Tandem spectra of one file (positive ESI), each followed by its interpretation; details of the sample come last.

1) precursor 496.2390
strong (>30%): 70.0655 [C4H8N+] 127.0866 [C6H11N2O+] 155.0816 [C7H11N2O2+]
medium (5-30%): 116.0706 [C5H10NO2+] 126.0553 [C6H8NO2+] 138.0553 [C7H8NO2+] 195.1133 [C10H15N2O2+] 199.1081 [C9H15N2O3+] 227.1030 [C10H15N2O4+] 252.1347 [C12H18N3O3+] 342.1669 [C15H24N3O6+] 353.1828 [C16H25N4O5+] 381.1770 [C17H25N4O6+] 496.2384 [C22H34N5O8+ (precursor)]
Likely formula C22H33N5O8 ([M+H]+, ion C22H34N5O8+). Class: Polypeptides. Retention time: 1.3 min.
Possible structures for C22H33N5O8 [M+H]+ (probability): NCC(=O)N1CCCC1C(=O)N1CCCC1C(=O)NC(CCC(=O)O)C(=O)N1CCCC1C(=O)O (in silico), p=20%; other, p=80%

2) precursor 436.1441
strong (>30%): 134.0602 [C8H8NO+] 138.0552 [C7H8NO2+] 150.0552 [C8H8NO2+] 153.1389 178.0501 [C9H8NO3+] 179.0337 [C9H7O4+] 196.0604 [C9H10NO4+] 220.0606 [C11H10NO4+] 238.0714 [C11H12NO5+]
medium (5-30%): 70.0654 [C4H8N+] 72.0812 [C4H10N+] 85.0285 [C4H5O2+] 120.0810 [C8H10N+] 182.0450 [C8H8NO4+]
Composition C17H26NO12+; not identified further. Retention time: 1.3 min.

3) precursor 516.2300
strong (>30%): 70.0655 [C4H8N+] 72.0811 [C4H10N+] 102.0550 [C4H8NO2+] 116.0707 [C5H10NO2+] 145.0606 [C5H9N2O3+] 173.0559 [C6H9N2O4+] 231.0978 [C9H15N2O5+] 302.0979 [C11H16N3O7+] 401.1674 [C16H25N4O8+]
medium (5-30%): 84.0445 [C4H6NO+] 127.0502 [C5H7N2O2+] 215.1390 [C10H19N2O3+] 301.1194 373.1728 [C15H25N4O7+]
Likely formula C21H33N5O10 ([M+H]+, ion C21H34N5O10+). Class: Polypeptides. Retention time: 1.3 min.
Possible structures for C21H33N5O10 [M+H]+ (probability): CC(C)C(NC(=O)C(CCC(=O)O)NC(=O)CNC(=O)C(N)CC(=O)O)C(=O)N1CCCC1C(=O)O (in silico), p=19%; other, p=81%

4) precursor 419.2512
strong (>30%): 86.0965 [C5H12N+] 159.1130 [C7H15N2O2+] 187.1078 [C8H15N2O3+] 233.1497 [C10H21N2O4+]
medium (5-30%): 72.0810 [C4H10N+] 120.0654 [C4H10NO3+] 215.1393 [C10H19N2O3+] 300.1920 [C14H26N3O4+]
Likely formula C18H34N4O7 ([M+H]+, ion C18H35N4O7+). Retention time: 1.3 min.

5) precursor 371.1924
strong (>30%): 87.0553 [C3H7N2O+] 89.0597 [C4H9O2+] 114.0914 [C6H12NO+] 116.0706 [C5H10NO2+] 133.0859
medium (5-30%): 70.0654 [C4H8N+] 72.0810 [C4H10N+] 88.1121 [C5H14N+] 103.0390 [C4H7O3+] 142.0862 [C7H12NO2+] 177.1123 [C8H17O4+] 195.0761 [C9H11N2O3+] 196.0605 [C9H10NO4+] 213.0870 [C9H13N2O4+]
Likely formula C16H26N4O6 ([M+H]+, ion C16H27N4O6+). Retention time: 1.6 min.
Possible structures for C16H26N4O6 [M+H]+ (probability): CC(=O)NC(C(=O)NC(CC(N)=O)C(=O)N1CCCC1C(=O)O)C(C)C (in silico), p=12%; other, p=88%

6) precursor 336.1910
strong (>30%): 72.0810 [C4H10N+] 120.0808 [C8H10N+] 219.1493 [C13H19N2O+]
medium (5-30%): 189.1233 [C8H17N2O3+] 233.0697 247.1439 [C14H19N2O2+ loss of C3H7NO2] 303.1407 304.1440
weak (<5%): 121.0842
Likely formula C17H25N3O4 ([M+H]+, ion C17H26N3O4+). Retention time: 1.6 min.
Possible structures for C17H25N3O4 [M+H]+ (probability): Phe-Val-Ala, CC(NC(=O)C(NC(=O)C(N)Cc1ccccc1)C(C)C)C(=O)O, p=45%; Phe-Ala-Val, CC(NC(=O)C(N)Cc1ccccc1)C(=O)NC(C(=O)O)C(C)C, p=8%; other, p=47%

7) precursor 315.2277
strong (>30%): 72.0810 [C4H10N+] 85.0285 [C4H5O2+] 86.0965 [C5H12N+] 87.0441 [C4H7O2+] 114.0914 [C6H12NO+] 149.0598 [C9H9O2+] 171.1492 [C9H19N2O+] 315.2277 [C16H31N2O4+ (precursor)]
medium (5-30%): 70.0654 [C4H8N+] 116.0706 [C5H10NO2+] 137.0598 [C8H9O2+] 175.0966 [C8H15O4+] 201.0071 228.1595 [C12H22NO3+ loss of C4H9NO]
Tentative composition C16H31N2O4+. Retention time: 1.7 min.

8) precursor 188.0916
strong (>30%): 128.0705 [C6H10NO2+ loss of C2H4O2] 142.1227 146.0811 [C6H12NO3+ loss of C2H2O]
medium (5-30%): 56.9652 60.0448 [C2H6NO+] 82.0652 [C5H8N+] 83.0493 [C5H7O+] 84.9598 85.0649 [C5H9O+] 86.0965 [C5H12N+] 100.0756 [C5H10NO+ loss of C3H4O3] 101.0597 [C5H9O2+ loss of C3H5NO2] 118.0862 [C5H12NO2+ loss of C3H2O2] 142.1590
Composition C8H14NO4+; not identified further. Retention time: 1.8 min.

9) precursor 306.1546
strong (>30%): 82.0652 [C5H8N+] 100.0756 [C5H10NO+] 128.0706 [C6H10NO2+] 142.0863 [C7H12NO2+] 200.0917 [C9H14NO4+]
medium (5-30%): 60.0448 [C2H6NO+] 70.0654 [C4H8N+] 83.0492 [C5H7O+] 85.0649 [C5H9O+] 124.0757 [C7H10NO+] 129.0546 [C6H9O3+] 170.0812 [C8H12NO3+] 188.0706 [C11H10NO2+] 260.1127 [C11H18NO6+ loss of C2H6O]
Composition C13H24NO7+; not identified further. Retention time: 1.9 min.

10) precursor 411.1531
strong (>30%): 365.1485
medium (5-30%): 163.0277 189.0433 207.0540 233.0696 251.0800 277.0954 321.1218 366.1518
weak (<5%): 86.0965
Unassigned. Retention time: 2.1 min.

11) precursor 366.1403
strong (>30%): 138.0550 [C7H8NO2+]
medium (5-30%): 86.0965 [C5H12N+] 120.0808 [C8H10N+] 126.0551 [C6H8NO2+] 163.0281 168.0657 [C8H10NO3+] 186.0765 [C8H12NO4+] 189.0432 204.0869 [C8H14NO5+] 207.0543 233.0697 251.0800 277.0952 [C14H15NO5+•] 321.1221
[M+H-H2O]+ of C14H25NO11: Gal.beta.1-4GlcNAc, CC(=O)NC1C(O)OC(CO)C(OC2OC(CO)C(O)C(O)C2O)C1O, or an isomer much like it. Class: Organooxygen compounds. Retention time: 2.2 min.
Possible structures for C14H25NO11 [M+H-H2O]+ (probability): Gal.beta.1-4GlcNAc, CC(=O)NC1C(O)OC(CO)C(OC2OC(CO)C(O)C(O)C2O)C1O, p=31%; Glycan Lacto-N-biose, CC(=O)NC1C(O)OC(CO)C(O)C1OC1OC(CO)C(O)C(O)C1O, p=6%; other, p=63%

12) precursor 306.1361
strong (>30%): 107.0855 [C8H11+] 149.0961 [C10H13O+] 202.1073 [C9H16NO4+]
medium (5-30%): 88.0393 [C3H6NO2+] 91.0542 [C7H7+] 93.0699 [C7H9+] 104.0528 [C4H10NS+] 121.1012 [C9H13+] 123.0803 [C8H11O+] 124.0757 [C7H10NO+] 141.0909 [C8H13O2+] 142.0862 [C7H12NO2+] 167.1067 [C10H15O2+] 184.0968 [C9H14NO3+]
Tentative composition C13H24NO5S+. Retention time: 2.2 min.

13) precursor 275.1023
strong (>30%): 159.0917 [C10H11N2+] 184.0757 [C12H10NO+ loss of C2H5NO3] 202.0862 [C12H12NO2+ loss of C2H3NO2]
medium (5-30%): 70.0654 [C4H8N+] 74.0239 [C2H4NO2+] 74.0602 [C3H8NO+] 86.0965 118.0651 [C8H8N+] 130.0651 [C9H8N+] 156.0809 [C11H10N+] 168.0808 [C12H10N+] 188.0706 [C11H10NO2+ loss of C3H5NO2] 240.0656 [C14H10NO3+ loss of H2O + NH3] 258.0757 [C14H12NO4+ loss of NH3]
Ion C14H15N2O4+; neutral C14H14N2O4, RDBE 9; structure open. Retention time: 2.3 min.

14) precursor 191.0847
strong (>30%): 103.0212 [C4H7OS+ loss of C3H8N2O] 114.0550 [C5H8NO2+ loss of C2H7NS] 120.0478 [C4H10NOS+ loss of C3H5NO] 149.0744 [C5H13N2OS+ loss of C2H2O] 191.0848 [C7H15N2O2S+ (precursor)]
medium (5-30%): 72.0447 [C3H6NO+] 78.0374 [C2H8NS+] 102.0372 [C4H8NS+ loss of C3H7NO2] 114.0376 [C5H8NS+ loss of C2H7NO2] 131.0637 [C5H11N2S+ loss of C2H4O2] 132.0478 [C5H10NOS+ loss of C2H5NO] 174.0583 [C7H12NO2S+ loss of NH3]
Likely formula C7H14N2O2S ([M+H]+, ion C7H15N2O2S+). Class: Carboxylic acids and derivatives. Retention time: 2.3 min.
Possible structures for C7H14N2O2S [M+H]+ (probability): S-[2-(3-aminopropanoylamino)ethyl] ethanethioate, CC(=O)SCCNC(=O)CCN, p=38%; CC(=O)NCCC(=O)SCCN (in silico), p=4%; other, p=58%

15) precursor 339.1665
strong (>30%): 322.1396 [C15H20N3O5+ loss of NH3]
medium (5-30%): 70.0654 [C4H8N+] 72.0811 [C4H10N+] 84.0809 [C5H10N+] 85.0285 [C4H5O2+] 86.0965 [C5H12N+] 87.0442 [C4H7O2+] 136.0758 [C8H10NO+] 162.1026 [C9H12N3+] 188.0818 [C10H10N3O+] 234.1237 [C12H16N3O2+] 278.1494 [C14H20N3O3+ loss of CH3NO2] 303.1363 339.1660 [C15H23N4O5+ (precursor)]
Level 4: C15H22N4O5 | [M+H]+. Retention time: 2.4 min.

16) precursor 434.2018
strong (>30%): 71.0494 [C4H7O+] 85.0285 [C4H5O2+] 129.0546 [C6H9O3+]
medium (5-30%): 57.0340 [C3H5O+] 75.0443 [C3H7O2+] 83.0492 [C5H7O+] 86.0965 89.0598 [C4H9O2+] 91.0542 [C7H7+] 97.0284 [C5H5O2+] 111.0441 [C6H7O2+] 127.0390 [C6H7O3+] 147.0652 [C6H11O4+] 164.0918 [C6H14NO4+]
Composition C19H32NO10+; not identified further. Class: Organooxygen compounds. Retention time: 2.4 min.

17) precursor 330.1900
strong (>30%): 85.0285 [C4H5O2+] 123.0804 [C8H11O+] 136.0757 [C8H10NO+] 151.0754 [C9H11O2+] 330.1907 [C16H28NO6+ (precursor)]
medium (5-30%): 60.0812 [C3H10N+] 70.0654 [C4H8N+] 72.0810 [C4H10N+] 86.0965 [C5H12N+] 95.0855 [C7H11+] 105.0699 [C8H9+] 169.0859 [C9H13O3+] 185.1648 253.1068 [C13H17O5+ loss of C3H11NO]
CAR 9:2;O2, C16H27NO6, [M+H]+; acylcarnitine by its class-specific fragments. Retention time: 2.4 min.

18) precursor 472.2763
strong (>30%): 70.0654 [C4H8N+] 173.0921 [C7H13N2O3+]
medium (5-30%): 72.0810 [C4H10N+] 86.0965 [C5H12N+] 159.1129 [C7H15N2O2+] 187.1077 [C8H15N2O3+] 286.1755 [C13H24N3O4+]
Likely formula C21H37N5O7 ([M+H]+, ion C21H38N5O7+). Retention time: 2.5 min.

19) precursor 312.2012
strong (>30%): 87.0441 [C4H7O2+] 89.0597 [C4H9O2+] 131.0703 [C6H11O3+] 133.0859
medium (5-30%): 59.0496 [C3H7O+] 70.0654 86.0965 103.0754 [C5H11O2+] 112.0757 120.0807 175.0965 177.1122 [C8H17O4+] 209.1385 [C9H21O5+] 312.2007 [C13H30NO7+ (precursor)]
Composition C13H30NO7+; not identified further. Retention time: 2.5 min.

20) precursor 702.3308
strong (>30%): 86.0965 [C5H12N+]
medium (5-30%): 70.0290 [C3H4NO+] 127.0500 [C5H7N2O2+] 132.0655 [C5H10NO3+] 138.0549 [C7H8NO2+] 143.1179 [C7H15N2O+] 145.0607 [C5H9N2O3+] 173.0557 [C6H9N2O4+] 240.1342 [C11H18N3O3+] 241.1180 [C11H17N2O4+] 258.1444 [C11H20N3O4+] 286.1393 [C12H20N3O5+] 458.1879
Likely formula C29H47N7O13 ([M+H]+, ion C29H48N7O13+). Class: Carboxylic acids and derivatives. Retention time: 2.7 min.

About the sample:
Organism or sample type: Homo sapiens
Acquired on: Q Exactive
Study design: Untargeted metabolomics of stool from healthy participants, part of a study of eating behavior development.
Clinical group: healthy
Extract: ethanol-water (9:1)
Material: stool
Method: C18 RP-UHPLC, Q Exactive, positive mode
Project: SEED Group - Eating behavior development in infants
